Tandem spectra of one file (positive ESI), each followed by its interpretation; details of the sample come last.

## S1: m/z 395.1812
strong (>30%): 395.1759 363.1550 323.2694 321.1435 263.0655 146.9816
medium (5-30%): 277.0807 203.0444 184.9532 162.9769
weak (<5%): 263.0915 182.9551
No confident match or formula. Retention time: 4.3 min.

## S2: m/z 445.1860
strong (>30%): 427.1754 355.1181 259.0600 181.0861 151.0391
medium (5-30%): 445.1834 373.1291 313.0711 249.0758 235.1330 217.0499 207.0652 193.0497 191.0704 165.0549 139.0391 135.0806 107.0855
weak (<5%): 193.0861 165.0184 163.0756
The ion is C24H29O8+. Confidence 0.97. Retention time: 4.2 min.
Peaks: 445.1834 C24H29O8+ (precursor); 427.1754 C24H27O7+ (H2O lost); 373.1291 C20H21O7+ (C4H8O lost); 355.1181 C20H19O6+ (C4H10O2 lost); 313.0711 C17H13O6+; 259.0600 C14H11O5+; 249.0758 C13H13O5+; 235.1330 C14H19O3+; 217.0499 C12H9O4+; 207.0652 C11H11O4+; 193.0861 C11H13O3+; 193.0497 C10H9O4+; 191.0704 C11H11O3+; 181.0861 C10H13O3+; 165.0549 C9H9O3+; 165.0184 C8H5O4+; 163.0756 C10H11O2+; 151.0391 C8H7O3+; 139.0391 C7H7O3+; 135.0806 C9H11O+; 107.0855 C8H11+

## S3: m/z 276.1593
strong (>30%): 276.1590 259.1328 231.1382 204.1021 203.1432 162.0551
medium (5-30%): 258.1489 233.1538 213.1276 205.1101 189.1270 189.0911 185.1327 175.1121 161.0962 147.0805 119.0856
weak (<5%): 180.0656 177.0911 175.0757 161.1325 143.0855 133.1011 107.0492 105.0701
The ion is C16H22NO3+. Confidence 0.98. Retention time: 4.2 min.
Peaks: 276.1590 C16H22NO3+ (precursor); 259.1328 C16H19O3+ (NH3 lost); 258.1489 C16H20NO2+ (H2O lost); 233.1538 C15H21O2+ (HNCO lost); 231.1382 C15H19O2+ (CH3NO lost); 213.1276 C15H17O+ (CH5NO2 lost); 204.1021 C12H14NO2+ (C4H8O lost); 203.1432 C14H19O+ (C2H3NO2 lost); 189.1270 C13H17O+ (C3H5NO2 lost); 189.0911 C12H13O2+ (C4H9NO lost); 185.1327 C14H17+ (C2H5NO3 lost); 180.0656 C9H10NO3+ (C7H12 lost); 177.0911 C11H13O2+ (C5H9NO lost); 175.1121 C12H15O+; 175.0757 C11H11O2+; 162.0551 C9H8NO2+; 161.1325 C12H17+; 161.0962 C11H13O+; 147.0805 C10H11O+; 143.0855 C11H11+; 133.1011 C10H13+; 119.0856 C9H11+; 107.0492 C7H7O+; 105.0701 C8H9+

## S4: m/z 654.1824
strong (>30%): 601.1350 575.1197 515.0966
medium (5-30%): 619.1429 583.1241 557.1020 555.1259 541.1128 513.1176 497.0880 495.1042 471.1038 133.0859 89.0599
Likely formula C32H28O14 ([M+NH4]+, ion C32H32NO14+). Confidence 0.98. Retention time: 4.2 min.
Peaks: 619.1429 C32H27O13+ (H2O + NH3 lost); 601.1350 C32H25O12+ (2 H2O + NH3 lost); 583.1241 C32H23O11+ (H9NO3 lost); 575.1197 C30H23O12+ (C2H9NO2 lost); 541.1128 C30H21O10+; 513.1176 C29H21O9+; 133.0859 C6H13O3+; 89.0599 C4H9O2+

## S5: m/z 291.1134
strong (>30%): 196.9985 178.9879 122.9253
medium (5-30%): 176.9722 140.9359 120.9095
Unassigned. Retention time: 4.3 min.

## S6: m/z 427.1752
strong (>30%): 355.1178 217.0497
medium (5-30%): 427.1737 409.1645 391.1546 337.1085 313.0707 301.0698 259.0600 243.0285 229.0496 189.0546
The ion is C24H27O7+. Confidence 0.94. Retention time: 4.1 min.
Peaks: 427.1737 C24H27O7+ (precursor); 409.1645 C24H25O6+ (H2O lost); 391.1546 C24H23O5+ (2 H2O lost); 355.1178 C20H19O6+ (C4H8O lost); 337.1085 C20H17O5+ (C4H10O2 lost); 313.0707 C17H13O6+; 301.0698 C16H13O6+; 259.0600 C14H11O5+; 243.0285 C13H7O5+; 229.0496 C13H9O4+; 217.0497 C12H9O4+; 189.0546 C11H9O3+

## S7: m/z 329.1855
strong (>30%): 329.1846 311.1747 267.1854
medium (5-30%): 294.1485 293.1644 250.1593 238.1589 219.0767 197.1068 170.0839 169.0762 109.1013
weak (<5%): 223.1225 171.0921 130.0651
Likely formula C19H24N2O3 ([M+H]+, ion C19H25N2O3+). Confidence 0.83. Retention time: 4.1 min.
Peaks: 329.1846 C19H25N2O3+ (precursor); 311.1747 C19H23N2O2+ (H2O lost); 294.1485 C19H20NO2+ (H2O + NH3 lost); 293.1644 C19H21N2O+ (2 H2O lost); 267.1854 C18H23N2+ (CH2O3 lost); 250.1593 C18H20N+ (CH5NO3 lost); 238.1589 C17H20N+ (C2H5NO3 lost); 223.1225 C15H15N2+; 219.0767 C11H11N2O3+; 197.1068 C13H13N2+; 171.0921 C11H11N2+; 169.0762 C11H9N2+; 130.0651 C9H8N+; 109.1013 C8H13+

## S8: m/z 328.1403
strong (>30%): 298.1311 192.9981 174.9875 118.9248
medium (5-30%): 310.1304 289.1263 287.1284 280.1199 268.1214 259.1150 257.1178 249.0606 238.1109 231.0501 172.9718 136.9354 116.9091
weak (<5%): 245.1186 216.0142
Unknown. Retention time: 4.3 min.

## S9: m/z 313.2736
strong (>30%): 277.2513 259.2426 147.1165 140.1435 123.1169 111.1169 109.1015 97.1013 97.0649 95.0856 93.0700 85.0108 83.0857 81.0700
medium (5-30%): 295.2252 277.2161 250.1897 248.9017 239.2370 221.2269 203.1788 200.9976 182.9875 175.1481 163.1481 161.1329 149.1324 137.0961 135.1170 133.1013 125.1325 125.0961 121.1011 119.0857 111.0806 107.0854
The ion is C19H37O3+. Likely class: Fatty Acyls. Confidence 0.99. Retention time: 4.4 min.
Possible structures for C19H36O3 [M+H]+ (probability): 0.14 CCCCCCCCC1OC1CCCCCCCC(=O)OC; 0.86 not listed
Peaks: 277.2513 C19H33O+ (2 H2O lost); 259.2426 C19H31+ (3 H2O lost); 239.2370 C16H31O+ (C3H6O2 lost); 221.2269 C16H29+ (C3H8O3 lost); 163.1481 C12H19+; 161.1329 C12H17+; 149.1324 C11H17+; 147.1165 C11H15+; 137.0961 C9H13O+; 135.1170 C10H15+; 133.1013 C10H13+; 125.1325 C9H17+; 125.0961 C8H13O+; 123.1169 C9H15+; 121.1011 C9H13+; 119.0857 C9H11+; 111.1169 C8H15+; 111.0806 C7H11O+; 109.1015 C8H13+; 107.0854 C8H11+; 97.1013 C7H13+; 97.0649 C6H9O+; 95.0856 C7H11+; 93.0700 C7H9+; 83.0857 C6H11+; 81.0700 C6H9+

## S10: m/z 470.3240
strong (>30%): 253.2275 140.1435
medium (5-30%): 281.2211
Unassigned. Retention time: 4.3 min.

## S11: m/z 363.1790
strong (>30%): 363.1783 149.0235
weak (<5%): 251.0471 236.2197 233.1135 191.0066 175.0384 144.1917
Unknown. Retention time: 4.3 min.

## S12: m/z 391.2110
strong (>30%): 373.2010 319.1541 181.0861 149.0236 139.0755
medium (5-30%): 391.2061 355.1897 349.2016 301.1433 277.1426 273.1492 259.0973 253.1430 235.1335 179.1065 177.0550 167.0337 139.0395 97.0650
The ion is C22H31O6+. Confidence 0.99. Retention time: 4.4 min.
Peaks: 373.2010 C22H29O5+ (H2O lost); 355.1897 C22H27O4+ (2 H2O lost); 349.2016 C20H29O5+ (C2H2O lost); 319.1541 C18H23O5+ (C4H8O lost); 301.1433 C18H21O4+ (C4H10O2 lost); 277.1426 C16H21O4+; 273.1492 C17H21O3+; 259.0973 C15H15O4+; 253.1430 C14H21O4+; 235.1335 C14H19O3+; 181.0861 C10H13O3+; 179.1065 C11H15O2+; 177.0550 C10H9O3+; 167.0337 C8H7O4+; 149.0236 C8H5O3+; 139.0755 C8H11O2+; 139.0395 C7H7O3+; 97.0650 C6H9O+

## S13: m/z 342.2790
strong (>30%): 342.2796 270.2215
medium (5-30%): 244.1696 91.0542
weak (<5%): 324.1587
The ion is C23H36NO+. Confidence 0.98. Retention time: 4.2 min.
Peaks: 342.2796 C23H36NO+ (precursor); 270.2215 C19H28N+ (C4H8O lost); 244.1696 C16H22NO+ (C7H14 lost); 91.0542 C7H7+

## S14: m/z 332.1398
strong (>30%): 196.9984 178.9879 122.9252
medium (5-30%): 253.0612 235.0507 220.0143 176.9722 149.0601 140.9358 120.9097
Not annotated. Retention time: 4.3 min.

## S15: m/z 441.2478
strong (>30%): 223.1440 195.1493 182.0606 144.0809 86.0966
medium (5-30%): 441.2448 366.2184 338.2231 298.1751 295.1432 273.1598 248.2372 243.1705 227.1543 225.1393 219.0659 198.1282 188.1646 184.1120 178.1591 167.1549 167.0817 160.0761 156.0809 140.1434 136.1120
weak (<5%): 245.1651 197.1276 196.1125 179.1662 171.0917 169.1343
Likely formula C24H32N4O4 ([M+H]+, ion C24H33N4O4+). Likely class: Carboxylic acids and derivatives. Confidence 0.94. Retention time: 4.2 min.
Peaks: 441.2448 C24H33N4O4+ (precursor); 366.2184 C22H28N3O2+ (C2H5NO2 lost); 338.2231 C21H28N3O+; 298.1751 C14H24N3O4+; 295.1432 C18H19N2O2+; 273.1598 C16H21N2O2+; 245.1651 C15H21N2O+; 243.1705 C12H23N2O3+; 227.1543 C15H19N2+; 225.1393 C15H17N2+; 223.1440 C12H19N2O2+; 198.1282 C14H16N+; 197.1276 C10H17N2O2+; 196.1125 C14H14N+; 195.1493 C11H19N2O+; 188.1646 C10H22NO2+; 184.1120 C13H14N+; 182.0606 C12H8NO+; 178.1591 C12H20N+; 171.0917 C11H11N2+; 169.1343 C9H17N2O+; 167.1549 C10H19N2+; 167.0817 C8H11N2O2+; 160.0761 C10H10NO+; 156.0809 C11H10N+; 144.0809 C10H10N+; 140.1434 C9H18N+; 136.1120 C9H14N+; 86.0966 C5H12N+

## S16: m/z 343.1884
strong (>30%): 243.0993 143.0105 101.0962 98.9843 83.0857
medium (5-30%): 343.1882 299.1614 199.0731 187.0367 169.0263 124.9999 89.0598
Likely formula C14H31O7P ([M+H]+, ion C14H32O7P+). Likely class: Organic phosphoric acids and derivatives. Confidence 0.99. Retention time: 4.1 min.
Possible structures for C14H31O7P [M+H]+ (probability): 0.59 bis(2-butoxyethyl) 2-hydroxyethyl phosphate, CCCCOCCOP(=O)(OCCO)OCCOCCCC; 0.05 CCCCOCCOCCOP(=O)(O)OCCOCCCC (in silico); 0.36 not listed
Peaks: 343.1882 C14H32O7P+ (precursor); 299.1614 C12H28O6P+ (C2H4O lost); 243.0993 C8H20O6P+; 199.0731 C6H16O5P+; 187.0367 C4H12O6P+; 169.0263 C4H10O5P+; 143.0105 C2H8O5P+; 124.9999 C2H6O4P+; 101.0962 C6H13O+; 98.9843 H4O4P+; 89.0598 C4H9O2+; 83.0857 C6H11+

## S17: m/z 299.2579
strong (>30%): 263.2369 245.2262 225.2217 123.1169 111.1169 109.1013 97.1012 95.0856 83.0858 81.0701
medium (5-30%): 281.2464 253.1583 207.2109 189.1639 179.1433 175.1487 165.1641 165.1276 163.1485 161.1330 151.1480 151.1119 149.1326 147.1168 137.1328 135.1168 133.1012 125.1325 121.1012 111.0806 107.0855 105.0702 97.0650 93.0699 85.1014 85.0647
The ion is C18H35O3+. Confidence 1.00. Retention time: 4.2 min.
Peaks: 281.2464 C18H33O2+ (H2O lost); 263.2369 C18H31O+ (2 H2O lost); 245.2262 C18H29+ (3 H2O lost); 225.2217 C15H29O+ (C3H6O2 lost); 207.2109 C15H27+ (C3H8O3 lost); 165.1641 C12H21+; 163.1485 C12H19+; 161.1330 C12H17+; 151.1480 C11H19+; 151.1119 C10H15O+; 149.1326 C11H17+; 147.1168 C11H15+; 137.1328 C10H17+; 135.1168 C10H15+; 133.1012 C10H13+; 125.1325 C9H17+; 123.1169 C9H15+; 121.1012 C9H13+; 111.1169 C8H15+; 111.0806 C7H11O+; 109.1013 C8H13+; 107.0855 C8H11+; 105.0702 C8H9+; 97.1012 C7H13+; 97.0650 C6H9O+; 95.0856 C7H11+; 93.0699 C7H9+; 85.1014 C6H13+; 85.0647 C5H9O+; 83.0858 C6H11+; 81.0701 C6H9+

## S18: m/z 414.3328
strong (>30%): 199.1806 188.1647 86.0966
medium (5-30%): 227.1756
Likely formula C22H43N3O4 ([M+H]+, ion C22H44N3O4+). Likely class: Polypeptides. Confidence 0.98. Retention time: 4.2 min.
Peaks: 227.1756 C12H23N2O2+; 199.1806 C11H23N2O+; 188.1647 C10H22NO2+; 86.0966 C5H12N+

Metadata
Sample origin: Amycolatopsis
Acquired on: Q-Exactive
Preparation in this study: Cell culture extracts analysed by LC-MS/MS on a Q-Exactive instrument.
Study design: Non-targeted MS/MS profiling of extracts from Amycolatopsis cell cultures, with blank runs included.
Material: cell culture extract
Method: Q-Exactive LC-MS/MS
Dataset: Amycolatopsis Extracts
